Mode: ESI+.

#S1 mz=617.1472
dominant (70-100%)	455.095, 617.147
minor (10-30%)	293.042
C27H30NaO15+; most likely C27H30O15 as [M+Na]+. No structure assigned. Retention 192 s.
Assigned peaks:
  293.042 C15H10NaO5+
  455.095 C21H20NaO10+
  617.147 C27H30NaO15+ precursor

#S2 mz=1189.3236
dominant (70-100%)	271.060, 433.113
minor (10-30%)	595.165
The ion is C54H61O30+. Retention 193 s.
Assigned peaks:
  271.060 C15H11O5+
  433.113 C21H21O10+

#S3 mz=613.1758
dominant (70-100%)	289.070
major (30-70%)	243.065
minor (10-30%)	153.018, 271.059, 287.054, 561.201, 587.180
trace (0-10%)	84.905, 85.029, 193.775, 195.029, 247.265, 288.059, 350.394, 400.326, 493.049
C27H33O16+; most likely C27H32O16 as [M+H]+. No structure assigned. Class: Flavonoids. Retention 195 s.
Assigned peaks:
  85.029 C4H5O2+
  153.018 C7H5O4+
  195.029 C9H7O5+
  243.065 C14H11O4+
  271.059 C15H11O5+
  287.054 C15H11O6+
  289.070 C15H13O6+

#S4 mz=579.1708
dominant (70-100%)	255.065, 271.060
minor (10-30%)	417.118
C27H31O14+; most likely C27H30O14 as [M+H]+. No structure assigned. Retention 198 s.
Assigned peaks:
  255.065 C15H11O4+
  271.060 C15H11O5+
  417.118 C21H21O9+

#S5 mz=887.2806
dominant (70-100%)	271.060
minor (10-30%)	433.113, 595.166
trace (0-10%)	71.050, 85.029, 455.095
C39H51O23+; most likely C39H50O23 as [M+H]+. No structure assigned. Class: Flavonoids. Retention 216 s.
Assigned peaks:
  71.050 C4H7O+
  85.029 C4H5O2+
  271.060 C15H11O5+
  433.113 C21H21O10+
  595.166 C27H31O15+
Ranked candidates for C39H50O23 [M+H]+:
  CC1OC(OCC2OC(Oc3cc(O)c4c(=O)cc(-c5ccc(OC6OC(CO)C(O)C(O)C6O)cc5)oc4c3)C(OC3OC(C)C(O)C(O)C3O)C(O)C2O)C(O)C(O)C1O (in silico) (6%)
  CC1OC(OCC2OC(Oc3ccc(-c4cc(=O)c5c(O)cc(OC6OC(CO)C(O)C(O)C6OC6OC(C)C(O)C(O)C6O)cc5o4)cc3)C(O)C(O)C2O)C(O)C(O)C1O (in silico) (5%)
  CC1OC(OCC2OC(Oc3ccc(-c4cc(=O)c5c(O)cc(OC6OC(COC7OC(C)C(O)C(O)C7O)C(O)C(O)C6O)cc5o4)cc3)C(O)C(O)C2O)C(O)C(O)C1O (in silico) (4%)
  other (85%)

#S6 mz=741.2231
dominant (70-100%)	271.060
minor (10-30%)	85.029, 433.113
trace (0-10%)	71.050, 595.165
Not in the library, but it fragments like Kaempferol 3-O-neohesperidoside 7-O-glucoside (CC1OC(OC2C(Oc3c(-c4ccc(O)cc4)oc4cc(OC5OC(CO)C(O)C(O)C5O)cc(O)c4c3=O)OC(CO)C(O)C2O)C(O)C(O)C1O) offset by -15.9949 = -O. So [M+H]+ of C33H40O19. Reads as one oxygen fewer (a deoxy form). Retention 216 s.
Assigned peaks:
  71.050 C4H7O+
  85.029 C4H5O2+
  271.060 C15H11O5+
  433.113 C21H21O10+
  595.165 C27H31O15+

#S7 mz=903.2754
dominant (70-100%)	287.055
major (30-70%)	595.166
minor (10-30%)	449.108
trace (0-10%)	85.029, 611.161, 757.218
C39H51O24+; most likely C39H50O24 as [M+H]+. No structure assigned. Class: Flavonoids. Retention 225 s.
Assigned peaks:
  85.029 C4H5O2+
  287.055 C15H11O6+
  449.108 C21H21O11+
  595.166 C27H31O15+
  611.161 C27H31O16+
  757.218 C33H41O20+

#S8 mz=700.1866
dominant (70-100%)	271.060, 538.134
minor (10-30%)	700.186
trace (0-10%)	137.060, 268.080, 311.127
The ion is C33H34NO16+. Retention 236 s.
Assigned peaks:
  137.060 C8H9O2+
  271.060 C15H11O5+
  311.127 C19H19O4+
  538.134 C27H24NO11+
  700.186 C33H34NO16+ precursor

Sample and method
Sample origin: Baptisia tinctoria
Acquired on: Orbitrap Fusion
Setting: botanical garden, adult live plants
Material: flower
Data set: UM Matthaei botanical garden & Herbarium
